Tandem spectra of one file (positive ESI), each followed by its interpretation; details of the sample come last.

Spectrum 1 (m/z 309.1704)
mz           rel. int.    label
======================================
107.0496     123          C7H7O+
109.1021     83           C8H13+
123.0816     91           C8H11O+
133.0649     267          C9H9O+
137.0597     174          C8H9O2+
161.0607     93           C10H9O2+
162.0679     124          C10H10O2+•
235.0767     86
245.1564     97
249.1140     82
281.1764     105          C16H25O4+ (loss of CO)
291.1594     878          C17H23O4+ (loss of H2O)
292.1621     188
309.1720     1000         precursor
Annotation: Best ion formula, uncertain: C17H25O5+. tR 4.6 min.
Candidates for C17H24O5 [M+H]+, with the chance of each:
5-hydroxylasiodiplodin, COc1cc(O)cc2c1C(=O)OC(C)CC(O)CCCCC2 0.14
none of these 0.86

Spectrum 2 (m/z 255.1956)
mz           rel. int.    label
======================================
95.0860      311          C7H11+
107.0859     386          C8H11+
109.1015     706          C8H13+
121.1014     386          C9H13+
135.1170     219          C10H15+
137.0961     217          C9H13O+
161.1325     211          C12H17+ (loss of C3H10O3)
177.1637     349          C13H21+ (loss of C2H6O3)
179.1430     292          C12H19O+ (loss of C3H8O2)
191.1794     657          C14H23+ (loss of CH2O2 + H2O)
195.1377     221          C12H19O2+ (loss of C3H8O)
219.1741     467          C15H23O+ (loss of 2 H2O)
237.1847     1000         C15H25O2+ (loss of H2O)
238.1882     203
Annotation: Ion formula C15H27O3+; adduct and structure open. tR 4.6 min.

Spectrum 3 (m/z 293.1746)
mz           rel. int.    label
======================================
107.0858     45           C8H11+
109.1014     49           C8H13+
111.0442     46           C6H7O2+
153.0546     51           C8H9O3+
181.0494     145          C9H9O4+
191.1063     82           C12H15O2+
209.1170     175          C12H17O3+ (loss of C5H8O)
219.1012     64           C13H15O3+ (loss of C4H10O)
221.1170     118          C13H17O3+ (loss of C4H8O)
237.1118     539          C13H17O4+ (loss of C4H8)
238.1154     96
251.1275     55           C14H19O4+ (loss of C3H6)
277.2155     70
293.1749     1000         precursor
Annotation: Ion formula C17H25O4+; adduct and structure open. tR 5.3 min.

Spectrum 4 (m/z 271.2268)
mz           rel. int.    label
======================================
81.0704      832          C6H9+
83.0861      502          C6H11+
95.0860      1000         C7H11+
97.1016      492          C7H13+
109.1014     803          C8H13+
111.1184     370
121.1012     235          C9H13+
123.1169     435
127.1119     391          C8H15O+
133.1012     240          C10H13+
137.1324     264          C10H17+
217.1950     506          C16H25+ (loss of 3 H2O)
235.2053     375          C16H27O+ (loss of 2 H2O)
271.2283     320          precursor
Annotation: Level 3: related to FA 18:2;O, with -C2H2 (-26.0157 Da). 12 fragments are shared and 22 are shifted. Formula C16H30O3, [M+H]+. The formula is firmer than the structure. tR 5.3 min.

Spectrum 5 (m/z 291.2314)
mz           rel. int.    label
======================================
81.0704      178          C6H9+
85.0653      517          C5H9O+
95.0870      224
109.1014     289          C8H13+
119.0857     178          C9H11+
135.1167     183          C10H15+
147.1168     169          C11H15+
149.1344     232
199.1481     265
231.2106     183          C17H27+ (loss of C2H4O2)
255.2105     545          C19H27+ (loss of 2 H2O)
256.2139     163
273.2209     590          C19H29O+ (loss of H2O)
291.2313     1000         precursor
Annotation: Ion formula C19H31O2+; adduct and structure open. tR 5.5 min.

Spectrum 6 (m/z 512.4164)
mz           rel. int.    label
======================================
85.1017      58           C6H13+
87.0453      24
89.0602      1000         C4H9O2+
90.0636      55
133.0859     707          C6H13O3+
134.0893     55
177.1121     193          C8H17O4+
221.1380     36           C10H21O5+
239.1525     31
257.2514     24
283.1748     35           C12H27O7+
327.2008     365          C14H31O8+
328.2042     67
495.3898     41           C26H55O8+ (loss of NH3)
Annotation: Level 3: related to the [M+NH4]+ ion of Polidocanol, CCCCCCCCCCCCOCCOCCOCCOCCOCCOCCOCCOCCOCCO, with -C4H8O2 (-88.0524 Da). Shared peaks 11, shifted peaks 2. That gives C26H54O8 ([M+NH4]+). The formula is firmer than the structure. tR 5.5 min.

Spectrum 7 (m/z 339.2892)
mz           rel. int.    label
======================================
81.0705      316          C6H9+
83.0860      259          C6H11+
95.0859      559          C7H11+
97.1016      246          C7H13+
107.0870     188
109.1015     1000         C8H13+
111.0806     222          C7H11O+
121.1014     315          C9H13+
123.1170     542
137.0961     306          C9H13O+
137.1325     186          C10H17+
149.1326     305          C11H17+
151.1482     402          C11H19+
321.2785     724          C21H37O2+ (loss of H2O)
Annotation: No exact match. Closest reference: Lactobacillic acid, CCCCCCC1CC1CCCCCCCCCC(=O)O ([M+H]+ 297.2788), shifted by +42.0106 (+C2H2O). 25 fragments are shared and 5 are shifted. So [M+H]+ of C21H38O3. The link is tentative. tR 5.5 min.

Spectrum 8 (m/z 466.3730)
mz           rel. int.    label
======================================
85.0773      44
85.1026      167
89.0602      1000
95.0868      102
97.1025      83
109.1020     78           C8H13+
133.0860     527
149.0243     51
177.1146     119
177.1293     55
239.1485     349          C10H23O6+
240.1555     46
421.3541     208          C23H49O6+ (loss of CH3NO)
422.3643     55
Annotation: Ion C24H52NO7+, likely [M+NH4]+ of C24H48O7; structure open. tR 5.8 min.

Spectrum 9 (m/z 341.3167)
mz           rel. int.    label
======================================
81.0704      54           C6H9+
83.0861      57           C6H11+
85.0766      1000         C4H9N2+
86.0808      51
95.0860      76           C7H11+
97.1016      53           C7H13+
105.0338     84           C7H5O+
109.1015     73           C8H13+
111.1184     21
123.1170     49
137.1325     24
163.0753     138
325.3100     248
326.3129     51
Annotation: Ion C20H41N2O2+, likely [M+H]+ of C20H40N2O2; structure open. tR 5.8 min.
Candidates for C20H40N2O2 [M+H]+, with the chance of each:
CCCCCCCCCCCCCCCC(=O)NCCCC(N)=O (in silico) 0.16
none of these 0.84

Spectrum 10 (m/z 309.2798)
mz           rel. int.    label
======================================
81.0706      385          C6H9+
83.0861      488          C6H11+
85.0289      553          C4H5O2+
85.0660      176
85.1026      219
95.0860      630          C7H11+
97.1016      650          C7H13+
99.0457      267
109.1015     385          C8H13+
111.1182     218
113.0615     238
123.1185     267
135.1189     218
309.2787     1000         precursor
Annotation: Ion formula C20H37O2+; adduct and structure open. Possibly formed in the source. tR 5.9 min.

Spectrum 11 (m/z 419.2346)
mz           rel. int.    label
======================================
149.0253     110
171.1377     58
251.0222     52
251.0465     1000         C12H12O4P+
252.0498     155
307.0761     34
307.1089     582          C16H20O4P+
308.1116     118
363.1715     551          C20H28O4P+ (loss of C4H8)
364.1752     153
Annotation: Ion C24H36O4P+, likely [M+H]+ of C24H35O4P; structure open. Class: Organic phosphoric acids and derivatives. tR 6.4 min.
Candidates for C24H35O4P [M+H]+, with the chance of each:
CC(C)(C)c1ccc(OP(=O)(O)Oc2ccccc2C(C)(C)C)c(C(C)(C)C)c1 0.22
CC(C)(C)c1ccc(OP(=O)(O)Oc2ccc(C(C)(C)C)cc2C(C)(C)C)cc1 (in silico) 0.05
none of these 0.73

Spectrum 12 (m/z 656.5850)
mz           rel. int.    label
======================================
81.0705      151          C6H9+
83.0860      137          C6H11+
85.1018      172          C6H13+
95.0860      189          C7H11+
97.1025      75
109.1015     128          C8H13+
183.0878     166
239.2407     82
355.2835     176          C21H39O4+
383.3153     1000         C23H43O4+
384.3185     303
411.3469     91           C25H47O4+
551.5024     312          C35H67O4+
552.5040     154
Annotation: Ion C39H78NO6+, likely [M+NH4]+ of C39H74O6; structure open. Class: Glycerolipids. tR 6.4 min.

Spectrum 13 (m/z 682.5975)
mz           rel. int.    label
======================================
81.0705      276          C6H9+
83.0861      255          C6H11+
95.0860      438          C7H11+
97.1016      162          C7H13+
109.1015     241          C8H13+
121.1027     129
168.0791     141          C9H12O3+•
265.2568     143
383.3152     988          C23H43O4+
384.3189     324
409.3307     1000         C25H45O4+
410.3336     288
577.5187     467          C37H69O4+
578.5209     213
Annotation: Ion C41H80NO6+, likely [M+NH4]+ of C41H76O6; structure open. Class: Glycerolipids. tR 6.5 min.

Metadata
Listed for the study as a whole: Homo sapiens, environmental samples
Mass spectrometer: Orbitrap (Q-Exactive)
Preparation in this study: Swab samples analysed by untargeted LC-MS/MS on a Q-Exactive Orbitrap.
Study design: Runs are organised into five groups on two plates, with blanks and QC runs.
Material: swab
